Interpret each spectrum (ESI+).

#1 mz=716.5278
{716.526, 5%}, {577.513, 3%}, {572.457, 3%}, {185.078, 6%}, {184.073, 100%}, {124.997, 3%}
Ion formula probably C39H75NO8P+. Observed at 12.1 min.

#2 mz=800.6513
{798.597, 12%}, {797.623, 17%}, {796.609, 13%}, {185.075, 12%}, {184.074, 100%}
ether phosphatidylcholine; PC O-38:2; C46H90NO7P; [M+H]+. Sum composition; the individual chains are not resolved. Observed at 12.2 min.

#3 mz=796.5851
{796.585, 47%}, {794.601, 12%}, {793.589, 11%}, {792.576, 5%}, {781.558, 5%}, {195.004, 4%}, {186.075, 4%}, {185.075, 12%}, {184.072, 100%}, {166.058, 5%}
Ion formula C45H83NO8P+; adduct and structure open. Class: Glycerophospholipids. Confidence 0.99. Observed at 11.2 min.
Fragment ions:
- 195.004 C5H8O6P+
- 796.585 C45H83NO8P+ (precursor)

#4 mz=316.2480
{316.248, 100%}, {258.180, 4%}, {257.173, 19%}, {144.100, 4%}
Ion formula C17H34NO4+; adduct and structure open. Class: Fatty Acyls. Confidence 0.99. Observed at 5.9 min.
Fragment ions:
- 257.173 C14H25O4+ loss of C3H9N
- 316.248 C17H34NO4+ (precursor)

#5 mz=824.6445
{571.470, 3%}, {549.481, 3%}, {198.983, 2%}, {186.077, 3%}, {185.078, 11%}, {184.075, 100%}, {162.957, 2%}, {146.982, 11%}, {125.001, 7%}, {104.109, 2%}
Lipid PC O-40:4 (C48H90NO7P, [M+H]+); chains and positions are not fixed. Confidence 0.90. Observed at 10.4 min.

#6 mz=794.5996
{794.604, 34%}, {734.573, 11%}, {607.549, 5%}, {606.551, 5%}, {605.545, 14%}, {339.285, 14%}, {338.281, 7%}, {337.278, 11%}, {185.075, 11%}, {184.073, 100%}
Ion formula C44H86NNaO7P+; adduct and structure open. Another ion of the same compound would help confirm this. Confidence 0.93. Observed at 12.5 min.
Fragment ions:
- 339.285 C19H40NaO3+
- 734.573 C42H82NNaO5P+ loss of C2H4O2
- 794.604 C44H86NNaO7P+ (precursor)

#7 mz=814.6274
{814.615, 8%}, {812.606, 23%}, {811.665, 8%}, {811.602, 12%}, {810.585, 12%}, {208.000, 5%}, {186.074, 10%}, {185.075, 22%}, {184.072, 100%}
[M+H]+ of PC 38:2, C46H88NO8P (rule-based lipid annotation). Observed at 16.6 min.

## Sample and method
Organism or sample type: Homo sapiens
Acquired on: maXis
Study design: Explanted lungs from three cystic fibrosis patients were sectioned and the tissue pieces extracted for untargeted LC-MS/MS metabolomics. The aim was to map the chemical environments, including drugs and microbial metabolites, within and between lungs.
Extract: ethyl acetate:methanol:water 2:2:1
Clinical group: cystic fibrosis
Material: lung tissue
Study: Cystic Fibrosis Human lung tissue
Accession: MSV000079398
